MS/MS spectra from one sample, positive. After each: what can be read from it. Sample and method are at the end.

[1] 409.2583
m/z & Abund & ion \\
111.0444 & 3 &  \\
153.0548 & 6 & C8H9O3+ \\
181.0492 & 11 & C9H9O4+ \\
181.1227 & 2 &  \\
191.1063 & 6 & C12H15O2+ \\
209.1171 & 58 & C12H17O3+ \\
219.1015 & 5 & C13H15O3+ (C10H22O3 lost) \\
237.1120 & 100 & C13H17O4+ (C10H20O2 lost) \\
265.1793 & 5 & C16H25O3+ (C7H12O3 lost) \\
293.1743 & 30 & C17H25O4+ (C6H12O2 lost) \\
353.1966 & 2 &  \\
Interpretation: Ion formula probably C23H37O6+. RT = 10.5 min

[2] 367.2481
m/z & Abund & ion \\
153.0546 & 4 &  \\
181.0494 & 4 &  \\
209.1172 & 74 & C12H17O3+ (C9H18O2 lost) \\
237.1122 & 100 & C13H17O4+ (C8H18O lost) \\
255.1227 & 33 & C13H19O5+ (C8H16 lost) \\
293.1746 & 22 & C17H25O4+ (C4H10O lost) \\
311.1852 & 43 & C17H27O5+ (C4H8 lost) \\
Interpretation: Ion formula probably C21H35O5+. RT = 10.7 min

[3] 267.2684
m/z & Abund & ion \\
79.0548 & 2 &  \\
81.0700 & 65 & C6H9+ (C12H26O lost) \\
83.0856 & 40 & C6H11+ (C12H24O lost) \\
85.0649 & 21 & C5H9O+ (C13H26 lost) \\
85.1013 & 7 & C6H13+ (C12H22O lost) \\
91.0542 & 2 &  \\
95.0855 & 100 & C7H11+ (C11H24O lost) \\
97.1012 & 73 & C7H13+ (C11H22O lost) \\
99.0802 & 4 &  \\
109.1011 & 99 & C8H13+ (C10H22O lost) \\
111.1168 & 24 & C8H15+ (C10H20O lost) \\
113.0959 & 4 &  \\
123.1167 & 52 & C9H15+ (C9H20O lost) \\
125.1325 & 6 & C9H17+ (C9H18O lost) \\
127.1117 & 3 &  \\
137.1323 & 20 & C10H17+ (C8H18O lost) \\
151.1483 & 12 & C11H19+ (C7H16O lost) \\
153.1640 & 2 &  \\
165.1641 & 7 & C12H21+ (C6H14O lost) \\
171.1743 & 4 & C11H23O+ (C7H12 lost) \\
179.1792 & 7 & C13H23+ (C5H12O lost) \\
193.1953 & 4 &  \\
249.2574 & 30 & C18H33+ (H2O lost) \\
267.2682 & 34 & C18H35O+ (precursor) \\
Interpretation: Ion formula C18H35O+; adduct and structure open. RT = 10.8 min

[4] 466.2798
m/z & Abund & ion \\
103.8739 & 4 &  \\
109.1011 & 5 & C8H13+ \\
111.0805 & 22 & C7H11O+ \\
133.9239 & 4 &  \\
139.0752 & 21 & C8H11O2+ \\
177.1333 & 5 &  \\
190.9964 & 5 &  \\
209.1166 & 34 & C12H17O3+ \\
237.1117 & 100 & C13H17O4+ \\
265.1804 & 6 & C16H25O3+ \\
293.1744 & 52 & C17H25O4+ (C8H15NO3 lost) \\
341.2659 & 7 &  \\
381.0213 & 5 &  \\
393.1903 & 7 & C21H29O7+ (C4H11N lost) \\
425.2308 & 12 &  \\
449.2552 & 16 &  \\
Interpretation: Ion C25H40NO7+, likely [M+NH4]+ of C25H36O7; structure open. RT = 10.6 min

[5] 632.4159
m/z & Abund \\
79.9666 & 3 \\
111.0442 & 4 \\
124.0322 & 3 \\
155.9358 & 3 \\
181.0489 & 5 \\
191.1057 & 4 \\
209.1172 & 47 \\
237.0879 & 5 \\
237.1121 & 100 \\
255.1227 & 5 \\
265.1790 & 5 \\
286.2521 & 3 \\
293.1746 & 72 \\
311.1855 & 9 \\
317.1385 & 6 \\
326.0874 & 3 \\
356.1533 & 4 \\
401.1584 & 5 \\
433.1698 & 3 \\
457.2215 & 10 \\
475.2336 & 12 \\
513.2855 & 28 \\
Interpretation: Unknown. RT = 10.8 min

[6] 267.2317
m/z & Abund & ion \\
81.0699 & 22 & C6H9+ (C11H22O2 lost) \\
83.0856 & 24 & C6H11+ (C11H20O2 lost) \\
85.0647 & 3 & C5H9O+ (C12H22O lost) \\
93.0698 & 6 & C7H9+ (C10H22O2 lost) \\
95.0854 & 18 & C7H11+ (C10H20O2 lost) \\
97.1011 & 20 & C7H13+ (C10H18O2 lost) \\
107.0854 & 52 & C8H11+ (C9H20O2 lost) \\
109.1010 & 23 & C8H13+ (C9H18O2 lost) \\
111.0804 & 3 & C7H11O+ (C10H20O lost) \\
111.1167 & 8 & C8H15+ (C9H16O2 lost) \\
119.0854 & 34 & C9H11+ (C8H20O2 lost) \\
121.1012 & 4 & C9H13+ (C8H18O2 lost) \\
123.1166 & 17 & C9H15+ (C8H16O2 lost) \\
125.0959 & 4 & C8H13O+ (C9H18O lost) \\
135.1167 & 3 & C10H15+ (C7H16O2 lost) \\
137.0954 & 3 & C9H13O+ (C8H18O lost) \\
137.1321 & 5 & C10H17+ (C7H14O2 lost) \\
139.1115 & 3 & C9H15O+ (C8H16O lost) \\
141.1271 & 25 & C9H17O+ (C8H14O lost) \\
151.1116 & 4 & C10H15O+ (C7H16O lost) \\
151.1483 & 3 & C11H19+ (C6H12O2 lost) \\
191.1792 & 12 & C14H23+ (C3H8O2 lost) \\
207.2104 & 13 & C15H27+ (C2H4O2 lost) \\
209.1896 & 7 & C14H25O+ (C3H6O lost) \\
221.2263 & 6 & C16H29+ (CH2O2 lost) \\
231.2097 & 5 & C17H27+ (2 H2O lost) \\
249.2210 & 19 & C17H29O+ (H2O lost) \\
267.2314 & 100 & C17H31O2+ (precursor) \\
Interpretation: Ion formula C17H31O2+; adduct and structure open. RT = 10.5 min

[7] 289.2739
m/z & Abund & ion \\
83.0856 & 5 & C6H11+ \\
85.1013 & 100 & C6H13+ \\
89.0598 & 34 &  \\
95.0860 & 3 &  \\
99.1170 & 6 & C7H15+ (C10H22O3 lost) \\
107.0703 & 46 & C4H11O3+ (C13H26 lost) \\
127.1478 & 3 &  \\
Interpretation: Ion C17H37O3+, likely [M+H]+ of C17H36O3; structure open. RT = 10.9 min

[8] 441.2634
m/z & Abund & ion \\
81.0699 & 2 &  \\
109.0647 & 5 & C7H9O+ \\
127.0751 & 2 &  \\
155.0701 & 7 & C8H11O3+ \\
175.0753 & 3 &  \\
177.0909 & 3 &  \\
181.1220 & 29 & C11H17O2+ \\
202.1348 & 4 &  \\
203.1063 & 5 & C13H15O2+ \\
217.1221 & 18 & C14H17O2+ \\
218.1299 & 100 & C14H18O2+• \\
219.1375 & 3 &  \\
232.1455 & 4 &  \\
287.2000 & 4 &  \\
355.1899 & 4 & C22H27O4+ (C5H10O lost) \\
385.2006 & 2 &  \\
441.2642 & 4 & C27H37O5+ (precursor) \\
Interpretation: Ion formula C27H37O5+; adduct and structure open. RT = 10.5 min

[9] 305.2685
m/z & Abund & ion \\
85.1012 & 20 & C6H13+ \\
89.0597 & 100 &  \\
107.0702 & 5 & C4H11O3+ (C13H26O lost) \\
130.0862 & 10 &  \\
133.0857 & 20 &  \\
151.0964 & 37 & C6H15O4+ (C11H22 lost) \\
Interpretation: Ion formula C17H37O4+; adduct and structure open. Class: Organooxygen compounds. RT = 10.7 min

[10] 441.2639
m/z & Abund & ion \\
81.0701 & 2 &  \\
109.0647 & 4 & C7H9O+ \\
127.0753 & 2 &  \\
155.0702 & 8 & C8H11O3+ \\
175.0755 & 2 &  \\
177.0909 & 4 &  \\
181.1222 & 30 & C11H17O2+ \\
202.1350 & 4 &  \\
203.1065 & 5 & C13H15O2+ \\
217.1224 & 16 & C14H17O2+ \\
218.1302 & 100 & C14H18O2+• \\
219.1379 & 4 & C14H19O2+ \\
232.1458 & 4 &  \\
287.2003 & 4 & C19H27O2+ (C8H10O3 lost) \\
355.1900 & 5 & C22H27O4+ (C5H10O lost) \\
385.2003 & 2 &  \\
441.2685 & 7 & C27H37O5+ (precursor) \\
Interpretation: Ion formula C27H37O5+; adduct and structure open. RT = 10.9 min

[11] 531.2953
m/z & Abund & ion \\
111.0441 & 3 &  \\
153.0547 & 5 & C8H9O3+ \\
181.0494 & 13 & C9H9O4+ \\
191.1066 & 8 & C12H15O2+ \\
195.1018 & 3 &  \\
209.1172 & 61 & C12H17O3+ \\
219.1015 & 6 & C13H15O3+ \\
237.1121 & 100 & C13H17O4+ \\
261.0759 & 2 &  \\
265.1797 & 4 & C16H25O3+ \\
293.1744 & 25 & C17H25O4+ \\
317.1386 & 11 & C18H21O5+ \\
401.1591 & 4 & C22H25O7+ (C8H18O lost) \\
457.2243 & 7 &  \\
513.2838 & 12 & C30H41O7+ (H2O lost) \\
514.2879 & 3 &  \\
Interpretation: Ion formula C30H43O8+; adduct and structure open. RT = 10.8 min

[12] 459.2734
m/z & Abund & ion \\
81.0701 & 2 &  \\
109.0651 & 3 &  \\
127.0756 & 2 &  \\
155.0700 & 6 & C8H11O3+ \\
181.1219 & 22 & C11H17O2+ \\
189.1280 & 2 &  \\
202.1346 & 3 &  \\
217.1221 & 16 & C14H17O2+ \\
218.1301 & 100 & C14H18O2+• \\
219.1376 & 3 &  \\
232.1459 & 2 &  \\
247.0963 & 5 & C14H15O4+ \\
265.1063 & 5 & C14H17O5+ (C13H22O lost) \\
287.2019 & 2 &  \\
333.1668 & 3 &  \\
355.1906 & 3 &  \\
441.2597 & 9 &  \\
459.2756 & 10 & C27H39O6+ (precursor) \\
Interpretation: Ion formula probably C27H39O6+. This ion alone may not settle the call. RT = 10.5 min

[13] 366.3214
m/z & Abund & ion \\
85.1013 & 20 & C6H13+ \\
87.0443 & 2 &  \\
89.0597 & 100 &  \\
97.1012 & 2 &  \\
107.0701 & 8 & C4H11O3+ \\
130.0867 & 6 &  \\
133.0859 & 47 &  \\
151.0965 & 7 & C6H15O4+ \\
177.1120 & 12 &  \\
195.1226 & 54 & C8H19O5+ (C11H25N lost) \\
231.1741 & 2 &  \\
243.2318 & 5 &  \\
325.2136 & 2 &  \\
349.2950 & 64 & C19H41O5+ (NH3 lost) \\
Interpretation: Ion C19H44NO5+, likely [M+NH4]+ of C19H40O5; structure open. Class: Organooxygen compounds. RT = 10.7 min.
Possible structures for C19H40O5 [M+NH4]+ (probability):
- 2-[2-[2-(2-undecoxyethoxy)ethoxy]ethoxy]ethanol, CCCCCCCCCCCOCCOCCOCCOCCO: 0.49
- other: 0.51

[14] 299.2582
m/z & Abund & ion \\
81.0700 & 92 & C6H9+ \\
83.0857 & 87 & C6H11+ \\
85.1012 & 30 & C6H13+ \\
95.0856 & 99 & C7H11+ \\
97.1013 & 97 & C7H13+ \\
107.0856 & 18 & C8H11+ (C10H24O3 lost) \\
109.1013 & 100 & C8H13+ (C10H22O3 lost) \\
111.1167 & 59 & C8H15+ (C10H20O3 lost) \\
113.0958 & 22 & C7H13O+ (C11H22O2 lost) \\
121.1014 & 43 & C9H13+ (C9H22O3 lost) \\
123.1169 & 52 & C9H15+ (C9H20O3 lost) \\
127.1120 & 37 & C8H15O+ (C10H20O2 lost) \\
133.1012 & 23 & C10H13+ (C8H22O3 lost) \\
135.1168 & 20 & C10H15+ (C8H20O3 lost) \\
137.1323 & 30 & C10H17+ (C8H18O3 lost) \\
147.1166 & 31 & C11H15+ (C7H20O3 lost) \\
149.1325 & 23 & C11H17+ (C7H18O3 lost) \\
151.1478 & 25 & C11H19+ (C7H16O3 lost) \\
161.1323 & 21 & C12H17+ (C6H18O3 lost) \\
163.1483 & 22 & C12H19+ (C6H16O3 lost) \\
175.1478 & 20 &  \\
235.2413 & 39 & C17H31+ (CH2O2 + H2O lost) \\
245.2268 & 49 & C18H29+ (3 H2O lost) \\
253.1782 & 20 &  \\
253.2526 & 28 & C17H33O+ (CH2O2 lost) \\
263.2377 & 49 & C18H31O+ (2 H2O lost) \\
281.2473 & 36 & C18H33O2+ (H2O lost) \\
299.2567 & 87 & C18H35O3+ (precursor) \\
Interpretation: Ion formula C18H35O3+; adduct and structure open. RT = 10.8 min

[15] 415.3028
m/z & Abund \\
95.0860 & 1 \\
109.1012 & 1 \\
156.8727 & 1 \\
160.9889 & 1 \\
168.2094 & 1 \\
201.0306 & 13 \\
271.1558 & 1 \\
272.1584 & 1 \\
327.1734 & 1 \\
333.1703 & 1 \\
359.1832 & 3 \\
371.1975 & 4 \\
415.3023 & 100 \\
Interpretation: Unknown. RT = 10.7 min

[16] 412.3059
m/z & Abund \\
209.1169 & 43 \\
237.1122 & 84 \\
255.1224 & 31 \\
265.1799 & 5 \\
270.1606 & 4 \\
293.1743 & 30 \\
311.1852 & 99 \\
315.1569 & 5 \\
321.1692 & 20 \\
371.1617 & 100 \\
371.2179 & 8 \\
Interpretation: Not annotated. RT = 10.7 min

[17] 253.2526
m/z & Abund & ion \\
81.0699 & 60 & C6H9+ (C11H24O lost) \\
83.0493 & 3 &  \\
83.0856 & 50 & C6H11+ (C11H22O lost) \\
85.0648 & 22 & C5H9O+ (C12H24 lost) \\
85.1014 & 7 & C6H13+ (C11H20O lost) \\
95.0854 & 92 & C7H11+ (C10H22O lost) \\
97.1011 & 63 & C7H13+ (C10H20O lost) \\
99.0804 & 4 & C6H11O+ (C11H22 lost) \\
109.1011 & 100 & C8H13+ (C9H20O lost) \\
111.1168 & 21 & C8H15+ (C9H18O lost) \\
113.0957 & 5 & C7H13O+ (C10H20 lost) \\
123.1167 & 56 & C9H15+ (C8H18O lost) \\
125.1322 & 6 & C9H17+ (C8H16O lost) \\
127.1116 & 3 &  \\
137.1324 & 22 & C10H17+ (C7H16O lost) \\
139.1479 & 2 &  \\
151.1481 & 13 & C11H19+ (C6H14O lost) \\
155.1430 & 2 &  \\
157.1586 & 5 & C10H21O+ (C7H12 lost) \\
165.1636 & 8 & C12H21+ (C5H12O lost) \\
179.1789 & 9 & C13H23+ (C4H10O lost) \\
207.1023 & 3 &  \\
235.0958 & 2 &  \\
235.2418 & 28 & C17H31+ (H2O lost) \\
253.2525 & 32 & C17H33O+ (precursor) \\
Interpretation: Ion formula C17H33O+; adduct and structure open. RT = 10.6 min.
Possible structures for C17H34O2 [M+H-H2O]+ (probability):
- 5-hydroxyheptadecan-2-one, CCCCCCCCCCCCC(O)CCC(C)=O: 0.18
- 2-hydroxyheptadecan-4-one, CCCCCCCCCCCCCC(=O)CC(C)O: 0.05
- other: 0.77

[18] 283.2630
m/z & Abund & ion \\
81.0700 & 87 & C6H9+ \\
83.0855 & 81 & C6H11+ \\
85.1013 & 46 & C6H13+ (C12H22O2 lost) \\
93.0697 & 30 & C7H9+ (C11H26O2 lost) \\
95.0855 & 100 & C7H11+ (C11H24O2 lost) \\
97.0647 & 33 & C6H9O+ (C12H26O lost) \\
97.1011 & 61 & C7H13+ (C11H22O2 lost) \\
107.0853 & 55 & C8H11+ (C10H24O2 lost) \\
109.1010 & 67 & C8H13+ (C10H22O2 lost) \\
111.0802 & 38 & C7H11O+ (C11H24O lost) \\
111.1166 & 34 & C8H15+ (C10H20O2 lost) \\
121.1013 & 65 & C9H13+ (C9H22O2 lost) \\
123.1167 & 33 & C9H15+ (C9H20O2 lost) \\
125.0963 & 43 & C8H13O+ (C10H22O lost) \\
135.1166 & 73 & C10H15+ (C8H20O2 lost) \\
139.1113 & 25 & C9H15O+ (C9H20O lost) \\
149.1322 & 54 & C11H17+ (C7H18O2 lost) \\
153.1273 & 29 &  \\
163.1477 & 42 &  \\
167.1429 & 21 & C11H19O+ (C7H16O lost) \\
181.1586 & 22 &  \\
191.1788 & 22 &  \\
209.1173 & 28 &  \\
237.2209 & 35 &  \\
242.2474 & 22 &  \\
247.2425 & 77 & C18H31+ (2 H2O lost) \\
265.2168 & 30 &  \\
265.2519 & 68 & C18H33O+ (H2O lost) \\
Interpretation: Tentative: FA 18:1 (C18H34O2, [M+H]+). (fatty acid). RT = 10.6 min

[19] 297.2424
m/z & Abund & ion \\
81.0699 & 46 & C6H9+ \\
83.0858 & 18 & C6H11+ \\
85.1015 & 11 & C6H13+ \\
93.0701 & 10 & C7H9+ \\
95.0493 & 19 & C6H7O+ \\
95.0855 & 49 & C7H11+ \\
97.1015 & 15 & C7H13+ \\
99.0806 & 7 & C6H11O+ (C12H22O2 lost) \\
107.0857 & 15 & C8H11+ (C10H22O3 lost) \\
109.1011 & 43 & C8H13+ (C10H20O3 lost) \\
121.1012 & 23 & C9H13+ (C9H20O3 lost) \\
123.1167 & 23 & C9H15+ (C9H18O3 lost) \\
135.1168 & 21 & C10H15+ (C8H18O3 lost) \\
137.0964 & 9 & C9H13O+ (C9H20O2 lost) \\
137.1324 & 9 & C10H17+ (C8H16O3 lost) \\
149.1320 & 8 & C11H17+ (C7H16O3 lost) \\
151.1486 & 7 & C11H19+ (C7H14O3 lost) \\
159.1171 & 7 & C12H15+ (C6H18O3 lost) \\
169.1221 & 27 & C10H17O2+ (C8H16O lost) \\
169.1589 & 18 & C11H21O+ (C7H12O2 lost) \\
183.1378 & 100 & C11H19O2+ (C7H14O lost) \\
233.2263 & 12 & C17H29+ (CH2O2 + H2O lost) \\
237.2233 & 7 &  \\
251.2371 & 28 & C17H31O+ (CH2O2 lost) \\
256.2631 & 8 &  \\
261.2220 & 13 & C18H29O+ (2 H2O lost) \\
279.2314 & 57 & C18H31O2+ (H2O lost) \\
297.2417 & 38 & C18H33O3+ (precursor) \\
Interpretation: Ion formula C18H33O3+; adduct and structure open. RT = 10.6 min

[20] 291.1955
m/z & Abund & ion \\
95.0854 & 3 &  \\
107.0858 & 4 & C8H11+ (C10H16O3 lost) \\
109.1007 & 3 &  \\
133.1014 & 2 &  \\
135.1163 & 3 &  \\
147.0439 & 73 & C9H7O2+ (C9H20O lost) \\
179.0702 & 49 & C10H11O3+ (C8H16 lost) \\
203.1063 & 100 & C13H15O2+ (C5H12O lost) \\
209.1832 & 2 &  \\
220.0505 & 2 &  \\
235.1328 & 62 & C14H19O3+ (C4H8 lost) \\
245.1906 & 3 &  \\
249.1838 & 4 & C16H25O2+ (C2H2O lost) \\
259.1689 & 55 & C17H23O2+ (CH4O lost) \\
273.1854 & 10 & C18H25O2+ (H2O lost) \\
273.2215 & 4 &  \\
291.1955 & 17 & C18H27O3+ (precursor) \\
Interpretation: Ion formula C18H27O3+; adduct and structure open. Class: Cinnamic acids and derivatives. RT = 10.6 min

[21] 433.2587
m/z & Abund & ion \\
135.1165 & 2 &  \\
137.0596 & 25 & C8H9O2+ \\
181.1222 & 100 & C11H17O2+ \\
193.1221 & 50 & C12H17O2+ \\
221.1182 & 5 &  \\
225.1487 & 3 &  \\
277.1797 & 31 & C17H25O3+ (C8H12O3 lost) \\
359.1846 & 7 & C21H27O5+ (C4H10O lost) \\
Interpretation: Ion formula probably C25H37O6+. RT = 10.9 min

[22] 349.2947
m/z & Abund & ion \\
83.0856 & 3 &  \\
85.1012 & 19 & C6H13+ \\
89.0597 & 100 &  \\
95.0856 & 3 &  \\
97.1012 & 3 &  \\
99.1169 & 2 &  \\
107.0700 & 7 & C4H11O3+ \\
109.1012 & 3 &  \\
130.0861 & 6 &  \\
133.0858 & 39 &  \\
135.1159 & 2 &  \\
151.0964 & 6 & C6H15O4+ (C13H26O lost) \\
177.1119 & 9 &  \\
179.1429 & 3 &  \\
195.1225 & 32 & C8H19O5+ (C11H22 lost) \\
240.2322 & 2 &  \\
265.1791 & 4 &  \\
275.1612 & 2 &  \\
285.2216 & 3 &  \\
331.2280 & 3 &  \\
331.2664 & 3 &  \\
Interpretation: Ion C19H41O5+, likely [M+H]+ of C19H40O5; structure open. Class: Organooxygen compounds. RT = 10.7 min.
Possible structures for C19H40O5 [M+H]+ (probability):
- 2-[2-[2-(2-undecoxyethoxy)ethoxy]ethoxy]ethanol, CCCCCCCCCCCOCCOCCOCCOCCO: 0.30
- 2-[2-[2-[2-(3-methyldecoxy)ethoxy]ethoxy]ethoxy]ethanol, CCCCCCCC(C)CCOCCOCCOCCOCCO: 0.06
- 2-[2-[2-[2-(2-methyldecoxy)ethoxy]ethoxy]ethoxy]ethanol, CCCCCCCCC(C)COCCOCCOCCOCCO: 0.05
- 2-[2-[2-[2-(9-methyldecoxy)ethoxy]ethoxy]ethoxy]ethanol, CC(C)CCCCCCCCOCCOCCOCCOCCO: 0.04
- 2-[2-[2-[2-(4-methyldecoxy)ethoxy]ethoxy]ethoxy]ethanol, CCCCCCC(C)CCCOCCOCCOCCOCCO: 0.03
- other: 0.52

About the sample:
Acquired on: Q Exactive
Run type: blank
Project: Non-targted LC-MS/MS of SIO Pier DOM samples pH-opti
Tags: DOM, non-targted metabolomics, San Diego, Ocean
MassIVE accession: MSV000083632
